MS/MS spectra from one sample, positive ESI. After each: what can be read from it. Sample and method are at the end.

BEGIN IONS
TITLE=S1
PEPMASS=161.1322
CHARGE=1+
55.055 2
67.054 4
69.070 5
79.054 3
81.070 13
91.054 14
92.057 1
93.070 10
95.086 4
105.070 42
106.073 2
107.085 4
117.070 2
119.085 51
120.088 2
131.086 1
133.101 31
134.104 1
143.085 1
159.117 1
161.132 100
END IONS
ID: The ion is C12H17+. Elutes at 5.7 min.
Peak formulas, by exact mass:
- m/z 67.054 C5H7+
- m/z 69.070 C5H9+
- m/z 79.054 C6H7+
- m/z 81.070 C6H9+
- m/z 91.054 C7H7+
- m/z 93.070 C7H9+
- m/z 95.086 C7H11+
- m/z 105.070 C8H9+
- m/z 107.085 C8H11+
- m/z 119.085 C9H11+
- m/z 133.101 C10H13+
- m/z 161.132 C12H17+ (precursor)

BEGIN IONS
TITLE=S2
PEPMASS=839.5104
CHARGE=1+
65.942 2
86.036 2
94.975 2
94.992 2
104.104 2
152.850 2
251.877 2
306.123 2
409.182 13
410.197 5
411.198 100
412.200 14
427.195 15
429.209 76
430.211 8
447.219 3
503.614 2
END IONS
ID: Not annotated. Elutes at 5.7 min.

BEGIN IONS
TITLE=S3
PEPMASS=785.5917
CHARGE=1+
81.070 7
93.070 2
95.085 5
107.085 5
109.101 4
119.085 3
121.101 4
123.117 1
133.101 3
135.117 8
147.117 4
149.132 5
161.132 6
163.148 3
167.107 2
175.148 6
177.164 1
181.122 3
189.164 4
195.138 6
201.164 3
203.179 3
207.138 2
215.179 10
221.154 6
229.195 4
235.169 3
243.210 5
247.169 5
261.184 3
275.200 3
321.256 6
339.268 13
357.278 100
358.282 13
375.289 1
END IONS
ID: The ion is C48H81O8+. Likely class: Steroids and steroid derivatives. Elutes at 5.8 min.
Ranked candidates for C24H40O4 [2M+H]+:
- Deoxycholic acid, CC(CCC(=O)O)C1CCC2C3CCC4CC(O)CCC4(C)C3CC(O)C12C (30%)
- ChenoDeoxyCholic acid, CC(CCC(=O)O)C1CCC2C3C(O)CC4CC(O)CCC4(C)C3CCC12C (13%)
- Hyodeoxycholic acid, CC(CCC(=O)O)C1CCC2C3CC(O)C4CC(O)CCC4(C)C3CCC12C (5%)
- CC(CCC(=O)O)C1CCC2C3CCC4CC(O)CCC4(C)C3C(O)CC12C (4%)
- 1beta,3alpha-Dihydroxy-5beta-cholan-24-oic Acid, CC(CCC(=O)O)C1CCC2C3CCC4CC(O)CC(O)C4(C)C3CCC12C (3%)
- not listed (45%)
Peak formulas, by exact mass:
- m/z 81.070 C6H9+
- m/z 95.085 C7H11+
- m/z 107.085 C8H11+
- m/z 109.101 C8H13+
- m/z 121.101 C9H13+
- m/z 135.117 C10H15+
- m/z 147.117 C11H15+
- m/z 149.132 C11H17+
- m/z 161.132 C12H17+
- m/z 175.148 C13H19+
- m/z 189.164 C14H21+
- m/z 195.138 C12H19O2+
- m/z 215.179 C16H23+
- m/z 221.154 C14H21O2+
- m/z 229.195 C17H25+
- m/z 243.210 C18H27+
- m/z 247.169 C16H23O2+
- m/z 321.256 C24H33+
- m/z 339.268 C24H35O+
- m/z 357.278 C24H37O2+

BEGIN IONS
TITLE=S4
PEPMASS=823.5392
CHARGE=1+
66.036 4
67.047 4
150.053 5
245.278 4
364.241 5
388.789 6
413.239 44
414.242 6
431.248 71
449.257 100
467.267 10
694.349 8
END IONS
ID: No annotation. Elutes at 5.8 min.

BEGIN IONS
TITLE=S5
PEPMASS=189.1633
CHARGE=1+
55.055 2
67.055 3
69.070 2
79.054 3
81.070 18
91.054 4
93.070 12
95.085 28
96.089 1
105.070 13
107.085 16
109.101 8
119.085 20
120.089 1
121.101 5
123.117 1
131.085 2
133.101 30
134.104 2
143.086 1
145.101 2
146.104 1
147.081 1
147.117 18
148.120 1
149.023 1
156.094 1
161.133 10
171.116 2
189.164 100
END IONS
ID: The ion is C14H21+. Elutes at 5.8 min.
Peak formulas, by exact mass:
- m/z 55.055 C4H7+
- m/z 67.055 C5H7+
- m/z 69.070 C5H9+
- m/z 79.054 C6H7+
- m/z 81.070 C6H9+
- m/z 91.054 C7H7+
- m/z 93.070 C7H9+
- m/z 95.085 C7H11+
- m/z 105.070 C8H9+
- m/z 107.085 C8H11+
- m/z 109.101 C8H13+
- m/z 119.085 C9H11+
- m/z 121.101 C9H13+
- m/z 131.085 C10H11+
- m/z 133.101 C10H13+
- m/z 145.101 C11H13+
- m/z 147.117 C11H15+
- m/z 161.133 C12H17+
- m/z 189.164 C14H21+ (precursor)

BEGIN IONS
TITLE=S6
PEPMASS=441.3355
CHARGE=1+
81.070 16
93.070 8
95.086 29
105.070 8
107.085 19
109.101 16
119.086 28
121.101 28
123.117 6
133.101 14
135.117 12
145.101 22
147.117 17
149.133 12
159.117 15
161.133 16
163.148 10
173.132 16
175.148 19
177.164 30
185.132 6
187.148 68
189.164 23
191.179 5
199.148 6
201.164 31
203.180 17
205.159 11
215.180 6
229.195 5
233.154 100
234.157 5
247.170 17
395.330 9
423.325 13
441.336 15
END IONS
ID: The ion is C29H45O3+. Likely class: Prenol lipids. Elutes at 5.8 min.
Peak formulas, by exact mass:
- m/z 81.070 C6H9+
- m/z 93.070 C7H9+
- m/z 95.086 C7H11+
- m/z 105.070 C8H9+
- m/z 107.085 C8H11+
- m/z 109.101 C8H13+
- m/z 119.086 C9H11+
- m/z 121.101 C9H13+
- m/z 123.117 C9H15+
- m/z 133.101 C10H13+
- m/z 135.117 C10H15+
- m/z 145.101 C11H13+
- m/z 147.117 C11H15+
- m/z 149.133 C11H17+
- m/z 159.117 C12H15+
- m/z 161.133 C12H17+
- m/z 163.148 C12H19+
- m/z 173.132 C13H17+
- m/z 175.148 C13H19+
- m/z 177.164 C13H21+
- m/z 185.132 C14H17+
- m/z 187.148 C14H19+
- m/z 189.164 C14H21+
- m/z 191.179 C14H23+
- m/z 199.148 C15H19+
- m/z 201.164 C15H21+
- m/z 203.180 C15H23+
- m/z 205.159 C14H21O+
- m/z 215.180 C16H23+
- m/z 229.195 C17H25+
- m/z 233.154 C15H21O2+
- m/z 247.170 C16H23O2+
- m/z 395.330 C28H43O+
- m/z 423.325 C29H43O2+
- m/z 441.336 C29H45O3+ (precursor)

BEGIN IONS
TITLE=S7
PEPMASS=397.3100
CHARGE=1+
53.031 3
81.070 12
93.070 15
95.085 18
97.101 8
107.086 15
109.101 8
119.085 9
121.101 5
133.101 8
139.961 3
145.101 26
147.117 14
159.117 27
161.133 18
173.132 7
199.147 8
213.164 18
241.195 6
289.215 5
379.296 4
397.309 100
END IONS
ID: The ion is C27H41O2+. Likely class: Steroids and steroid derivatives. Elutes at 5.8 min.
Peak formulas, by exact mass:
- m/z 81.070 C6H9+
- m/z 93.070 C7H9+
- m/z 95.085 C7H11+
- m/z 97.101 C7H13+
- m/z 107.086 C8H11+
- m/z 109.101 C8H13+
- m/z 119.085 C9H11+
- m/z 121.101 C9H13+
- m/z 133.101 C10H13+
- m/z 145.101 C11H13+
- m/z 147.117 C11H15+
- m/z 159.117 C12H15+
- m/z 161.133 C12H17+
- m/z 173.132 C13H17+
- m/z 199.147 C15H19+
- m/z 213.164 C16H21+
- m/z 241.195 C18H25+
- m/z 289.215 C19H29O2+
- m/z 397.309 C27H41O2+ (precursor)

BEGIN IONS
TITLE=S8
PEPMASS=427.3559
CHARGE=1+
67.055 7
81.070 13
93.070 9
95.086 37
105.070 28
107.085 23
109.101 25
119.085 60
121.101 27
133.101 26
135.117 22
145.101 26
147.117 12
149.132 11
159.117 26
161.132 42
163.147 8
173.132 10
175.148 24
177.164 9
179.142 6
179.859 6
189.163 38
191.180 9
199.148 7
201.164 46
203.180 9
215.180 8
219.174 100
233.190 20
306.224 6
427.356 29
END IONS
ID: The ion is C29H47O2+. Likely class: Prenol lipids. Elutes at 5.8 min.
Peak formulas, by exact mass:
- m/z 67.055 C5H7+
- m/z 81.070 C6H9+
- m/z 93.070 C7H9+
- m/z 95.086 C7H11+
- m/z 105.070 C8H9+
- m/z 107.085 C8H11+
- m/z 109.101 C8H13+
- m/z 119.085 C9H11+
- m/z 121.101 C9H13+
- m/z 133.101 C10H13+
- m/z 135.117 C10H15+
- m/z 145.101 C11H13+
- m/z 147.117 C11H15+
- m/z 149.132 C11H17+
- m/z 159.117 C12H15+
- m/z 161.132 C12H17+
- m/z 163.147 C12H19+
- m/z 173.132 C13H17+
- m/z 175.148 C13H19+
- m/z 177.164 C13H21+
- m/z 179.142 C12H19O+
- m/z 189.163 C14H21+
- m/z 191.180 C14H23+
- m/z 199.148 C15H19+
- m/z 201.164 C15H21+
- m/z 203.180 C15H23+
- m/z 215.180 C16H23+
- m/z 219.174 C15H23O+
- m/z 233.190 C16H25O+
- m/z 427.356 C29H47O2+ (precursor)

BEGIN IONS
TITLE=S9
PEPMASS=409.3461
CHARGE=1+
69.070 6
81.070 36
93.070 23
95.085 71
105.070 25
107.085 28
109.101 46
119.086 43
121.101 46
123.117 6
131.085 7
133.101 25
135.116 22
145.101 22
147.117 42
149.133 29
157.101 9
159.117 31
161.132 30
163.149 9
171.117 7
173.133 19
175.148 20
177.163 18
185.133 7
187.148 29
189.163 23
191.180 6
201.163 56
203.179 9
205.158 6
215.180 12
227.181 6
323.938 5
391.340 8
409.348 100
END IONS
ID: The ion is C29H45O+. Elutes at 5.9 min.
Peak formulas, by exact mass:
- m/z 69.070 C5H9+
- m/z 81.070 C6H9+
- m/z 93.070 C7H9+
- m/z 95.085 C7H11+
- m/z 105.070 C8H9+
- m/z 107.085 C8H11+
- m/z 109.101 C8H13+
- m/z 119.086 C9H11+
- m/z 121.101 C9H13+
- m/z 123.117 C9H15+
- m/z 131.085 C10H11+
- m/z 133.101 C10H13+
- m/z 135.116 C10H15+
- m/z 145.101 C11H13+
- m/z 147.117 C11H15+
- m/z 149.133 C11H17+
- m/z 157.101 C12H13+
- m/z 159.117 C12H15+
- m/z 161.132 C12H17+
- m/z 163.149 C12H19+
- m/z 171.117 C13H15+
- m/z 173.133 C13H17+
- m/z 175.148 C13H19+
- m/z 177.163 C13H21+
- m/z 185.133 C14H17+
- m/z 187.148 C14H19+
- m/z 189.163 C14H21+
- m/z 201.163 C15H21+
- m/z 203.179 C15H23+
- m/z 205.158 C14H21O+
- m/z 409.348 C29H45O+ (precursor)

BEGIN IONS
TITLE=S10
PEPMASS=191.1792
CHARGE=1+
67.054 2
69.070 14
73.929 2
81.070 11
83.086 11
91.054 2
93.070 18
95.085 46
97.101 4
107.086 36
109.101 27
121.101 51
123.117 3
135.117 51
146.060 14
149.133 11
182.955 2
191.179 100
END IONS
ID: The ion is C14H23+. Elutes at 6.0 min.
Peak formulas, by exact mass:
- m/z 69.070 C5H9+
- m/z 81.070 C6H9+
- m/z 83.086 C6H11+
- m/z 93.070 C7H9+
- m/z 95.085 C7H11+
- m/z 97.101 C7H13+
- m/z 107.086 C8H11+
- m/z 109.101 C8H13+
- m/z 121.101 C9H13+
- m/z 123.117 C9H15+
- m/z 135.117 C10H15+
- m/z 149.133 C11H17+
- m/z 191.179 C14H23+ (precursor)

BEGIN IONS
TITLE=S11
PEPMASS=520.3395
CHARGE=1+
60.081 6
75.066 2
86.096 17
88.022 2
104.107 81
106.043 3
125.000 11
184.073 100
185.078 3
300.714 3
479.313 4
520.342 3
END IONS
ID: Fragments are those of a lysophosphatidylcholine. Mass fits LPC 18:2, C26H50NO7P, as [M+H]+. Elutes at 6.0 min.
Peak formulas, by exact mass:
- m/z 60.081 C3H10N+
- m/z 86.096 C5H12N+
- m/z 104.107 C5H14NO+
- m/z 125.000 C2H6O4P+
- m/z 184.073 C5H15NO4P+
- m/z 520.342 C26H51NO7P+ (precursor)

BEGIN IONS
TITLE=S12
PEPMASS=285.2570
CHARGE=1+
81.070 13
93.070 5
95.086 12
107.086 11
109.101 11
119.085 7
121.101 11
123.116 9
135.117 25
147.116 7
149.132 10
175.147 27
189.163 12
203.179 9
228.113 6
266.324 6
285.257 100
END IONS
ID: The ion is C21H33+. Likely class: Steroids and steroid derivatives. Elutes at 6.1 min.
Ranked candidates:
- pregnanediol, CC(O)C1CCC2C3CCC4CC(O)CCC4(C)C3CCC12C as [M+H-2H2O]+ (45%)
- 5alpha-pregnene-3beta-ol, C=CC1CCC2C3CCC4CC(O)CCC4(C)C3CCC12C as [M+H-H2O]+ (4%)
- not listed (51%)
Peak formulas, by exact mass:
- m/z 81.070 C6H9+
- m/z 93.070 C7H9+
- m/z 95.086 C7H11+
- m/z 107.086 C8H11+
- m/z 109.101 C8H13+
- m/z 119.085 C9H11+
- m/z 121.101 C9H13+
- m/z 123.116 C9H15+
- m/z 135.117 C10H15+
- m/z 147.116 C11H15+
- m/z 149.132 C11H17+
- m/z 175.147 C13H19+
- m/z 189.163 C14H21+
- m/z 203.179 C15H23+
- m/z 285.257 C21H33+ (precursor)

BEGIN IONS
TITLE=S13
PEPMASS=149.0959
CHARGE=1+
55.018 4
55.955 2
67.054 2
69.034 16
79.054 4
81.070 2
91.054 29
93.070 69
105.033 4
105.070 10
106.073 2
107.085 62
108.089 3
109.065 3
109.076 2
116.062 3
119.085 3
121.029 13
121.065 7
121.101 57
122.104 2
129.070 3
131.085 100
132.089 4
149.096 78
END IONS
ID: The ion is C10H13O+. Elutes at 6.1 min.
Peak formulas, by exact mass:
- m/z 69.034 C4H5O+
- m/z 91.054 C7H7+
- m/z 93.070 C7H9+
- m/z 105.033 C7H5O+
- m/z 105.070 C8H9+
- m/z 107.085 C8H11+
- m/z 121.065 C8H9O+
- m/z 121.101 C9H13+
- m/z 131.085 C10H11+
- m/z 149.096 C10H13O+ (precursor)

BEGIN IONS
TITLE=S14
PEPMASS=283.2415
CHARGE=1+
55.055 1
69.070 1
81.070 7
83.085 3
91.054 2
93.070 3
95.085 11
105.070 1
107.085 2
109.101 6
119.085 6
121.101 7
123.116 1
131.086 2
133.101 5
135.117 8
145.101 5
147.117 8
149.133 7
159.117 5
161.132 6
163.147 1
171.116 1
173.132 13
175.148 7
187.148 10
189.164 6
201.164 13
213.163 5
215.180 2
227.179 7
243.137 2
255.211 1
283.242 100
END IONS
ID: The ion is C21H31+. Elutes at 6.1 min.
Ranked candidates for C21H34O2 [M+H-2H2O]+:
- C=CC1CCC2C3C(O)CC4CC(O)CCC4(C)C3CCC12C (16%)
- C=CC1CCC2C3CCC4CC(O)CCC4(C)C3CC(O)C12C (9%)
- not listed (75%)
Peak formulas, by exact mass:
- m/z 55.055 C4H7+
- m/z 69.070 C5H9+
- m/z 81.070 C6H9+
- m/z 83.085 C6H11+
- m/z 91.054 C7H7+
- m/z 93.070 C7H9+
- m/z 95.085 C7H11+
- m/z 105.070 C8H9+
- m/z 107.085 C8H11+
- m/z 109.101 C8H13+
- m/z 119.085 C9H11+
- m/z 121.101 C9H13+
- m/z 123.116 C9H15+
- m/z 131.086 C10H11+
- m/z 133.101 C10H13+
- m/z 135.117 C10H15+
- m/z 145.101 C11H13+
- m/z 147.117 C11H15+
- m/z 149.133 C11H17+
- m/z 159.117 C12H15+
- m/z 161.132 C12H17+
- m/z 163.147 C12H19+
- m/z 171.116 C13H15+
- m/z 173.132 C13H17+
- m/z 175.148 C13H19+
- m/z 187.148 C14H19+
- m/z 189.164 C14H21+
- m/z 201.164 C15H21+
- m/z 213.163 C16H21+
- m/z 215.180 C16H23+
- m/z 227.179 C17H23+
- m/z 255.211 C19H27+
- m/z 283.242 C21H31+ (precursor)

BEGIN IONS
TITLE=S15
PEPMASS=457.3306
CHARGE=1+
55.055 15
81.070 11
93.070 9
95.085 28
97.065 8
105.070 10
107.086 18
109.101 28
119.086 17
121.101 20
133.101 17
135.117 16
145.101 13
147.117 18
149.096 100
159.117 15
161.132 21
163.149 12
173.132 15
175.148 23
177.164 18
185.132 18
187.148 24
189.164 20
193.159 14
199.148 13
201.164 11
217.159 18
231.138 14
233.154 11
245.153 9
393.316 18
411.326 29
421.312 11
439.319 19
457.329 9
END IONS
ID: Level 3: related to the [M+H]+ ion of Betulonic acid, C=C(C)C1CCC2(C(=O)O)CCC3(C)C(CCC4C5(C)CCC(=O)C(C)(C)C5CCC43C)C12, with +O -CH2 (+1.9793 Da). 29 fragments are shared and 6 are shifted. Formula C29H44O4, [M+H]+. The formula is firmer than the structure. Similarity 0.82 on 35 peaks. Elutes at 6.1 min.
Peak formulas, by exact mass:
- m/z 81.070 C6H9+
- m/z 93.070 C7H9+
- m/z 95.085 C7H11+
- m/z 97.065 C6H9O+
- m/z 105.070 C8H9+
- m/z 107.086 C8H11+
- m/z 109.101 C8H13+
- m/z 119.086 C9H11+
- m/z 121.101 C9H13+
- m/z 133.101 C10H13+
- m/z 135.117 C10H15+
- m/z 145.101 C11H13+
- m/z 147.117 C11H15+
- m/z 149.096 C10H13O+
- m/z 159.117 C12H15+
- m/z 161.132 C12H17+
- m/z 163.149 C12H19+
- m/z 173.132 C13H17+
- m/z 175.148 C13H19+
- m/z 177.164 C13H21+
- m/z 185.132 C14H17+
- m/z 187.148 C14H19+
- m/z 189.164 C14H21+
- m/z 193.159 C13H21O+
- m/z 201.164 C15H21+
- m/z 217.159 C15H21O+
- m/z 233.154 C15H21O2+
- m/z 393.316 C28H41O+
- m/z 411.326 C28H43O2+
- m/z 439.319 C29H43O3+
- m/z 457.329 C29H45O4+ (precursor)

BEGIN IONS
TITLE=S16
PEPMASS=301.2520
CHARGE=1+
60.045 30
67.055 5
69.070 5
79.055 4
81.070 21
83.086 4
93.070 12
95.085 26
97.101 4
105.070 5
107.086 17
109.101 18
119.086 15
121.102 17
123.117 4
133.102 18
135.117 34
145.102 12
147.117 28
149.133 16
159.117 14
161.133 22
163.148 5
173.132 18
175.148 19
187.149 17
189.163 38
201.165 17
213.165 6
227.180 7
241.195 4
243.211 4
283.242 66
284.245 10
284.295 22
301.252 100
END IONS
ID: The ion is C21H33O+. Likely class: Steroids and steroid derivatives. Elutes at 6.2 min.
Peak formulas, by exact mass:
- m/z 67.055 C5H7+
- m/z 69.070 C5H9+
- m/z 79.055 C6H7+
- m/z 81.070 C6H9+
- m/z 83.086 C6H11+
- m/z 93.070 C7H9+
- m/z 95.085 C7H11+
- m/z 97.101 C7H13+
- m/z 105.070 C8H9+
- m/z 107.086 C8H11+
- m/z 109.101 C8H13+
- m/z 119.086 C9H11+
- m/z 121.102 C9H13+
- m/z 123.117 C9H15+
- m/z 133.102 C10H13+
- m/z 135.117 C10H15+
- m/z 145.102 C11H13+
- m/z 147.117 C11H15+
- m/z 149.133 C11H17+
- m/z 159.117 C12H15+
- m/z 161.133 C12H17+
- m/z 163.148 C12H19+
- m/z 173.132 C13H17+
- m/z 175.148 C13H19+
- m/z 187.149 C14H19+
- m/z 189.163 C14H21+
- m/z 213.165 C16H21+
- m/z 227.180 C17H23+
- m/z 241.195 C18H25+
- m/z 243.211 C18H27+
- m/z 283.242 C21H31+
- m/z 301.252 C21H33O+ (precursor)

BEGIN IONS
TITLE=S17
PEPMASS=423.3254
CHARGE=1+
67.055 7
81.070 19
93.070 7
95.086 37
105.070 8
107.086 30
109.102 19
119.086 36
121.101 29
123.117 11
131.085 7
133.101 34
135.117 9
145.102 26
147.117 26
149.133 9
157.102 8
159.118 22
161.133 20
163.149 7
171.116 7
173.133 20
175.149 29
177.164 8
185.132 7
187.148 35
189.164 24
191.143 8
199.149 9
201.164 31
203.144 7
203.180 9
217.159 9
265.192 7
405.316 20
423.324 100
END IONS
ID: The ion is C29H43O2+. Elutes at 6.2 min.
Peak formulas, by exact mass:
- m/z 67.055 C5H7+
- m/z 81.070 C6H9+
- m/z 93.070 C7H9+
- m/z 95.086 C7H11+
- m/z 105.070 C8H9+
- m/z 107.086 C8H11+
- m/z 109.102 C8H13+
- m/z 119.086 C9H11+
- m/z 121.101 C9H13+
- m/z 123.117 C9H15+
- m/z 131.085 C10H11+
- m/z 133.101 C10H13+
- m/z 135.117 C10H15+
- m/z 145.102 C11H13+
- m/z 147.117 C11H15+
- m/z 149.133 C11H17+
- m/z 157.102 C12H13+
- m/z 159.118 C12H15+
- m/z 163.149 C12H19+
- m/z 171.116 C13H15+
- m/z 173.133 C13H17+
- m/z 175.149 C13H19+
- m/z 177.164 C13H21+
- m/z 185.132 C14H17+
- m/z 187.148 C14H19+
- m/z 189.164 C14H21+
- m/z 191.143 C13H19O+
- m/z 199.149 C15H19+
- m/z 201.164 C15H21+
- m/z 203.144 C14H19O+
- m/z 203.180 C15H23+
- m/z 217.159 C15H21O+
- m/z 405.316 C29H41O+
- m/z 423.324 C29H43O2+ (precursor)

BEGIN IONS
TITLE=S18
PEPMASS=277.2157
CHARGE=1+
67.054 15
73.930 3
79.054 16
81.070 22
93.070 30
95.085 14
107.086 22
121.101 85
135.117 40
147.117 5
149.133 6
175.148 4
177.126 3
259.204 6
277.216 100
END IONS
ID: The ion is C18H29O2+. Elutes at 6.2 min.
Peak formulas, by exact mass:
- m/z 67.054 C5H7+
- m/z 79.054 C6H7+
- m/z 81.070 C6H9+
- m/z 93.070 C7H9+
- m/z 95.085 C7H11+
- m/z 107.086 C8H11+
- m/z 121.101 C9H13+
- m/z 135.117 C10H15+
- m/z 147.117 C11H15+
- m/z 149.133 C11H17+
- m/z 175.148 C13H19+
- m/z 259.204 C18H27O+
- m/z 277.216 C18H29O2+ (precursor)

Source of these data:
Species: Rattus
Mass spectrometer: Q Exactive
Preparation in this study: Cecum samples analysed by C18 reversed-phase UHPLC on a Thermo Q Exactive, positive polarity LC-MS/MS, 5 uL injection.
Material: cecum
Method: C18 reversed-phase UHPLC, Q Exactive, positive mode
Title: SEED - Rat Cecum
Keywords: SEED, CMI, rat, cecum
